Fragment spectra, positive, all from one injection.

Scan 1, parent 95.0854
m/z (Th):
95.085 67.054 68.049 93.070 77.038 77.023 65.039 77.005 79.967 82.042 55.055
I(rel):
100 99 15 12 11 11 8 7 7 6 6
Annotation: Composition C7H11+; not identified further. May be an in-source fragment. RT 6.0 min.
Peaks:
  95.085 = precursor
  67.054 = C5H7+ (C2H4 lost)
  65.039 = C5H5+ (C2H6 lost)
  55.055 = C4H7+ (C3H4 lost)

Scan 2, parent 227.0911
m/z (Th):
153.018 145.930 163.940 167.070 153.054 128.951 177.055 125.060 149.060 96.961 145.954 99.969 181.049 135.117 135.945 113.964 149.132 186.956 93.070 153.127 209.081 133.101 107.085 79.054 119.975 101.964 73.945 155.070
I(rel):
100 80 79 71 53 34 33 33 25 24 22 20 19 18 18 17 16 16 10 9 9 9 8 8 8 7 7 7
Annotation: Likely formula C11H14O5 ([M+H]+, ion C11H15O5+). RT 6.0 min.
Peaks:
  209.081 = C11H13O4+ (H2O lost)
  181.049 = C9H9O4+ (C2H6O lost)
  177.055 = C10H9O3+ (CH6O2 lost)
  167.070 = C9H11O3+ (C2H4O2 lost)
  155.070 = C8H11O3+ (C3H4O2 lost)
  153.054 = C8H9O3+ (C3H6O2 lost)
  153.018 = C7H5O4+ (C4H10O lost)
  149.060 = C9H9O2+ (C2H6O3 lost)
  125.060 = C7H9O2+
  107.085 = C8H11+
  93.070 = C7H9+
  79.054 = C6H7+

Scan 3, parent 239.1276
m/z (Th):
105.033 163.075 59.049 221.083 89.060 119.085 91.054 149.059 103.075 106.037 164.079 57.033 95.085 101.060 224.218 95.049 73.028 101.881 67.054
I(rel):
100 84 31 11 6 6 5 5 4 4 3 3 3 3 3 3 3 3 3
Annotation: Likely formula C13H18O4 ([M+H]+, ion C13H19O4+). RT 6.0 min.
Peaks:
  163.075 = C10H11O2+ (C3H8O2 lost)
  149.059 = C9H9O2+ (C4H10O2 lost)
  119.085 = C9H11+
  105.033 = C7H5O+
  103.075 = C5H11O2+
  91.054 = C7H7+
  89.060 = C4H9O2+
  59.049 = C3H7O+
Ranked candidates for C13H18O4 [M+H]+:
  0.14 2-[2-(2-methoxyethoxy)ethoxy]-1-phenylethanone, COCCOCCOCC(=O)c1ccccc1
  0.09 1-(2-hydroxypropoxy)propan-2-yl benzoate, CC(O)COCC(C)OC(=O)c1ccccc1
  0.77 not listed

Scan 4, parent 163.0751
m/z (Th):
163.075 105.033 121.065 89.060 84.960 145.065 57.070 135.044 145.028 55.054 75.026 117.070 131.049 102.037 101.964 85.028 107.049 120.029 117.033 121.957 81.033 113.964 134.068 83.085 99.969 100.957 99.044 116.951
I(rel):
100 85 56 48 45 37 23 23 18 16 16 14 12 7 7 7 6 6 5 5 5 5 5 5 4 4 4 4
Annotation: Composition C10H11O2+; not identified further. May be an in-source fragment. RT 6.0 min.
Peaks:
  163.075 = precursor
  145.065 = C10H9O+ (H2O lost)
  135.044 = C8H7O2+ (C2H4 lost)
  131.049 = C9H7O+ (CH4O lost)
  121.065 = C8H9O+ (C2H2O lost)
  117.070 = C9H9+ (CH2O2 lost)
  117.033 = C8H5O+ (C2H6O lost)
  107.049 = C7H7O+ (C3H4O lost)
  105.033 = C7H5O+ (C3H6O lost)
  99.044 = C5H7O2+ (C5H4 lost)
  85.028 = C4H5O2+ (C6H6 lost)
  81.033 = C5H5O+ (C5H6O lost)
  55.054 = C4H7+

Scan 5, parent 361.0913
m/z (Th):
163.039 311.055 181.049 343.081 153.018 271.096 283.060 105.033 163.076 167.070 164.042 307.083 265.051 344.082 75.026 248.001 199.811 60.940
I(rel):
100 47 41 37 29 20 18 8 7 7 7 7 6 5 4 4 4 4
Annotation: Composition C18H17O8+; not identified further. RT 6.0 min.
Peaks:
  343.081 = C18H15O7+ (H2O lost)
  311.055 = C17H11O6+ (CH6O2 lost)
  283.060 = C16H11O5+ (C2H6O3 lost)
  271.096 = C16H15O4+ (C2H2O4 lost)
  181.049 = C9H9O4+
  167.070 = C9H11O3+
  163.076 = C10H11O2+
  163.039 = C9H7O3+
  153.018 = C7H5O4+
  105.033 = C7H5O+

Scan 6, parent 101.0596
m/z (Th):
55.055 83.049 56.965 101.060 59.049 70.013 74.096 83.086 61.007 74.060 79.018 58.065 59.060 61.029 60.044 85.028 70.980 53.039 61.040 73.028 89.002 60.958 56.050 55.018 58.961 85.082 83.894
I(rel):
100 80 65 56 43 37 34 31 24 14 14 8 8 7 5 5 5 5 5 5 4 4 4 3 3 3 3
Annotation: Likely formula C5H8O2 ([M+H]+, ion C5H9O2+). RT 6.0 min.
Peaks:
  101.060 = precursor
  85.028 = C4H5O2+ (CH4 lost)
  83.049 = C5H7O+ (H2O lost)
  73.028 = C3H5O2+ (C2H4 lost)
  61.029 = C2H5O2+ (C3H4 lost)
  59.049 = C3H7O+ (C2H2O lost)
  55.055 = C4H7+ (CH2O2 lost)
  53.039 = C4H5+ (CH4O2 lost)
Ranked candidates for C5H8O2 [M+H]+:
  0.25 Acetylacetone, CC(=O)CC(C)=O
  0.11 4-Oxopentanal, CC(=O)CCC=O
  0.07 Glutaraldehyde, O=CCCCC=O
  0.06 5-valerolactone, O=C1CCCCO1
  0.51 not listed

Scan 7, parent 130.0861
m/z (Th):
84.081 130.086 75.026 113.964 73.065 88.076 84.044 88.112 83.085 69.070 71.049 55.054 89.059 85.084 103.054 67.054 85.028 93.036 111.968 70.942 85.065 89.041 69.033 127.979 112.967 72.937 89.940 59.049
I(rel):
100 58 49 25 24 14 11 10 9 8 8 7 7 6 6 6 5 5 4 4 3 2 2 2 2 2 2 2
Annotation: Likely formula C6H11NO2 ([M+H]+, ion C6H12NO2+). RT 6.0 min.
Peaks:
  130.086 = precursor
  89.059 = C4H9O2+ (C2H3N lost)
  88.076 = C4H10NO+ (C2H2O lost)
  85.028 = C4H5O2+ (C2H7N lost)
  84.081 = C5H10N+ (CH2O2 lost)
  84.044 = C4H6NO+ (C2H6O lost)
  73.065 = C4H9O+ (C2H3NO lost)
  71.049 = C4H7O+ (C2H5NO lost)
  69.070 = C5H9+ (CH3NO2 lost)
  67.054 = C5H7+ (CH5NO2 lost)
  55.054 = C4H7+ (C2H5NO2 lost)

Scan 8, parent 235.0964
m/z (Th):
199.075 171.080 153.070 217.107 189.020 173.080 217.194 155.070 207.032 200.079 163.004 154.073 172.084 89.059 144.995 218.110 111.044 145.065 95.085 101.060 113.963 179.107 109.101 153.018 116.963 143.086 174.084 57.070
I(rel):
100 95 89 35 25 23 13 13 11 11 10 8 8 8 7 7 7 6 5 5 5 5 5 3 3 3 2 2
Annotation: Likely formula C13H14O4 ([M+H]+, ion C13H15O4+). RT 6.1 min.
Peaks:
  199.075 = C13H11O2+ (2 H2O lost)
  179.107 = C11H15O2+ (C2O2 lost)
  171.080 = C12H11O+ (CH2O2 + H2O lost)
  155.070 = C8H11O3+ (C5H4O lost)
  153.070 = C12H9+ (CH6O4 lost)
  145.065 = C10H9O+ (C3H6O3 lost)
  111.044 = C6H7O2+
  101.060 = C5H9O2+
  95.085 = C7H11+
  89.059 = C4H9O2+

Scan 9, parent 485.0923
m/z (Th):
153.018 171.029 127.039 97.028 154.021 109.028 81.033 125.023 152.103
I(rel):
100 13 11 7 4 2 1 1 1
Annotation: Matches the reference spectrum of [3,4,5-trihydroxy-6-(3,4,5-trihydroxybenzoyl)oxyoxan-2-yl]methyl 3,4,5-trihydroxybenzoate. Formula C20H20O14, ion [M+H]+, structure O=C(OCC1OC(OC(=O)c2cc(O)c(O)c(O)c2)C(O)C(O)C1O)c1cc(O)c(O)c(O)c1. A positional isomer or stereoisomer could give the same spectrum. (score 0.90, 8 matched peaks). RT 6.1 min.
Peaks:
  171.029 = C7H7O5+
  153.018 = C7H5O4+
  127.039 = C6H7O3+
  125.023 = C6H5O3+
  109.028 = C6H5O2+
  97.028 = C5H5O2+
  81.033 = C5H5O+

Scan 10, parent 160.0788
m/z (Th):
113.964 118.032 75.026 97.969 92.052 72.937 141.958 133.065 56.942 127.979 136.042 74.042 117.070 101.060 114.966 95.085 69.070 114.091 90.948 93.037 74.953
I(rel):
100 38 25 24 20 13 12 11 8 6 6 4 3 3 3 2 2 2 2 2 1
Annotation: Not annotated. RT 6.1 min.

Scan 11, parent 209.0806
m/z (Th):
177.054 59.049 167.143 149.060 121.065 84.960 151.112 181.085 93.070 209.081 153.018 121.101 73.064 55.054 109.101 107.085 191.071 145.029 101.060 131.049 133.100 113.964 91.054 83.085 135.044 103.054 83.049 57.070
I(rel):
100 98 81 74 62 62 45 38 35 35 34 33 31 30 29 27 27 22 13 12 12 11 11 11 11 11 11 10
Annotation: Composition C11H13O4+; not identified further. RT 6.1 min.
Peaks:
  209.081 = precursor
  191.071 = C11H11O3+ (H2O lost)
  181.085 = C10H13O3+ (CO lost)
  177.054 = C10H9O3+ (CH4O lost)
  153.018 = C7H5O4+ (C4H8 lost)
  149.060 = C9H9O2+ (C2H4O2 lost)
  145.029 = C9H5O2+ (C2H8O2 lost)
  135.044 = C8H7O2+ (C3H6O2 lost)
  131.049 = C9H7O+ (C2H6O3 lost)
  121.101 = C9H13+ (C2O4 lost)
  121.065 = C8H9O+ (C3H4O3 lost)
  109.101 = C8H13+ (C3O4 lost)
  107.085 = C8H11+
  103.054 = C8H7+
  101.060 = C5H9O2+
  93.070 = C7H9+
  91.054 = C7H7+
  83.049 = C5H7O+
  73.064 = C4H9O+
  59.049 = C3H7O+
  57.070 = C4H9+
  55.054 = C4H7+

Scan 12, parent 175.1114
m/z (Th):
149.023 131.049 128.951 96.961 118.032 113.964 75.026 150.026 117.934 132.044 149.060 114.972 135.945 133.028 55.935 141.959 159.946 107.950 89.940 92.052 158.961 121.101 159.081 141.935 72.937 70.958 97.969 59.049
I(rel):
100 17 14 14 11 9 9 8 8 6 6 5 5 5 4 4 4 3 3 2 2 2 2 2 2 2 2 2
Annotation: Unassigned. RT 6.1 min.

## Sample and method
Organisms in the study include: Aspergillaceae sp., Meruliaceae sp.
Mass spectrometer: Q Exactive Plus
Sample: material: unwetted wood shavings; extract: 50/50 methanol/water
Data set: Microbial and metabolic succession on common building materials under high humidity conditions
